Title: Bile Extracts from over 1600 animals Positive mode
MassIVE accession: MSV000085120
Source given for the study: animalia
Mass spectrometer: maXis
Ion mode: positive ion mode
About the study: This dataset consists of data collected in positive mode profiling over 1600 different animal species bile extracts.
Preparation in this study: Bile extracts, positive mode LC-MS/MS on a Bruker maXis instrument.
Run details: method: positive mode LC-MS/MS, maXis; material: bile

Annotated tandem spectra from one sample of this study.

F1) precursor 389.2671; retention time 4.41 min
107.089;10, 145.103;20, 147.118;24 C11H15+, 157.102;10 C12H13+, 159.118;10 C12H15+,
171.121;9, 173.134;11, 199.149;15 C15H19+, 213.165;43 C16H21+, 227.179;14 C17H23+,
239.182;26, 253.196;9 C19H25+, 254.204;100, 255.210;55 C19H27+, 256.213;9,
307.247;9, 371.255;38 C24H35O3+, 372.257;10
What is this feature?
Level 3: related to the [M+H-2H2O]+ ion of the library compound, CC(CCC(=O)O)C1C(O)CC2C3C(O)CC4CC(O)CCC4(C)C3CCC21C, with +O (+15.9949 Da). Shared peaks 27, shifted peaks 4. Ion formula C24H37O4+. Most simply an extra oxygen (hydroxylated or oxidized form), position undetermined. Treat the relationship as a lead only.

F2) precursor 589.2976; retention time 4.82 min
199.023;2 C8H7O6+, 255.213;3, 355.258;9 C22H36NaO2+, 356.268;3, 357.271;2,
395.255;4, 411.214;3, 413.264;100 C24H38NaO4+, 414.267;21, 415.268;3,
429.237;2, 431.275;96, 432.278;24, 433.280;4, 454.297;3,
455.280;7, 456.281;3, 589.297;40 C30H46NaO10+ precursor
Which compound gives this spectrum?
Level 3: related to the [M+Na]+ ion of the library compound, CC(CCC(=O)O)C1CCC2C3CCC4CC(OC5OC(C(=O)O)C(O)C(O)C5O)CCC4(C)C3CC(O)C12C, with -H2 (-2.0157 Da). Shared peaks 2, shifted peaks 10. Ion C30H46NaO10+, neutral C30H46O10. The scaffold is a hypothesis.
